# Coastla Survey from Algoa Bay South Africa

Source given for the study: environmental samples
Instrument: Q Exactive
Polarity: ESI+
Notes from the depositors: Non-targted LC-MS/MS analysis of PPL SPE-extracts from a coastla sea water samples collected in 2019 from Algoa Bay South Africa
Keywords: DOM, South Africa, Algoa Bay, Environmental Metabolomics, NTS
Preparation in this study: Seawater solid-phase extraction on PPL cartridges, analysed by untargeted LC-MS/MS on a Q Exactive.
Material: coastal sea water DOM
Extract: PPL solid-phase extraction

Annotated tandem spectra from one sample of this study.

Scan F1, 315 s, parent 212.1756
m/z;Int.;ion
88.9532;3;
89.0599;2;
93.0701;2;
105.0700;2;
107.0856;2;
109.1011;2;
110.0970;2;
134.1049;2;
135.0805;2;
140.1431;2;
152.1068;1;
152.1433;44;C10H18N+ loss of CH4N2O
166.1218;3;
170.1539;100;C10H20NO+ loss of CH2N2
194.1182;2;
195.1014;1;
195.1494;2;
212.1758;88;precursor
Interpretation: Likely formula C11H21N3O ([M+H]+, ion C11H22N3O+).

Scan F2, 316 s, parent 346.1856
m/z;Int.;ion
97.0652;44;C6H9O+
109.0651;58;C7H9O+
111.0808;41;C7H11O+
113.0600;36;C6H9O2+
121.1013;35;
123.0806;74;
125.0599;37;C7H9O2+
165.0910;100;C10H13O2+ loss of C6H15NO5
169.0859;84;C9H13O3+ loss of C7H15NO4
171.1017;32;C9H15O3+ loss of C7H13NO4
185.0809;62;C9H13O4+ loss of C7H15NO3
225.1119;36;C12H17O4+ loss of C4H11NO3
251.1276;41;C14H19O4+ loss of C2H9NO3
265.1435;40;C15H21O4+ loss of CH7NO3
269.1383;60;C14H21O5+ loss of C2H7NO2
283.1534;39;
293.1382;38;C16H21O5+ loss of 2 H2O + NH3
311.1488;64;C16H23O6+ loss of H2O + NH3
Interpretation: Likely formula C16H24O7 ([M+NH4]+, ion C16H28NO7+).

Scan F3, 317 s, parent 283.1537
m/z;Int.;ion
95.0860;8;C7H11+ loss of C8H12O5
97.0652;11;C6H9O+ loss of C9H14O4
107.0859;9;C8H11+ loss of C7H12O5
109.0651;12;C7H9O+ loss of C8H14O4
119.0857;8;C9H11+ loss of C6H12O5
123.0806;16;
137.0961;11;C9H13O+ loss of C6H10O4
149.0233;100;C8H5O3+ loss of C7H18O2
159.1167;11;C12H15+ loss of C3H8O5
161.0960;9;C11H13O+ loss of C4H10O4
179.1066;9;C11H15O2+ loss of C4H8O3
205.1221;8;C13H17O2+ loss of C2H6O3
219.1377;14;C14H19O2+ loss of CH2O2 + H2O
223.9890;23;
247.1324;15;
265.1066;12;
265.1432;15;C15H21O4+ loss of H2O
283.1502;20;
Interpretation: Composition C15H23O5+; not identified further.

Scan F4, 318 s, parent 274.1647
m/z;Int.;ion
101.0601;26;C5H9O2+ loss of C8H15NO3
109.0650;13;C7H9O+ loss of C6H15NO4
111.0443;26;C6H7O2+ loss of C7H17NO3
111.0807;38;C7H11O+ loss of C6H13NO4
113.0599;56;C6H9O2+ loss of C7H15NO3
133.1010;11;C10H13+ loss of C3H11NO5
147.1166;13;C11H15+ loss of C2H9NO5
151.1116;22;C10H15O+ loss of C3H9NO4
169.1221;17;C10H17O2+ loss of C3H7NO3
175.1116;30;C12H15O+ loss of CH9NO4
179.1066;14;C11H15O2+ loss of C2H9NO3
181.0858;11;C10H13O3+ loss of C3H11NO2
193.1222;80;C12H17O2+ loss of CH7NO3
203.1062;20;C13H15O2+ loss of H9NO3
211.1327;52;C12H19O3+ loss of CH5NO2
221.1170;70;C13H17O3+ loss of 2 H2O + NH3
239.1276;100;C13H19O4+ loss of H2O + NH3
257.1381;46;C13H21O5+ loss of NH3
Interpretation: Composition C13H24NO5+; not identified further.

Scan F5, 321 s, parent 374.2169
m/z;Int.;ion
97.0653;40;C6H9O+
107.0858;31;C8H11+
109.0649;73;C7H9O+
111.0806;33;C7H11O+
113.0598;30;C6H9O2+
123.0805;73;
135.0804;37;C9H11O+
139.0753;34;C8H11O2+
153.0909;39;C9H13O2+
155.0702;71;C8H11O3+
169.0857;100;C9H13O3+
195.1016;42;C11H15O3+ loss of C7H17NO4
281.1378;46;
293.1749;39;C17H25O4+ loss of CH7NO3
303.1593;40;C18H23O4+ loss of H9NO3
321.1701;61;C18H25O5+ loss of 2 H2O + NH3
339.1432;47;
339.1801;57;C18H27O6+ loss of H2O + NH3
Interpretation: Likely formula C18H28O7 ([M+NH4]+, ion C18H32NO7+).
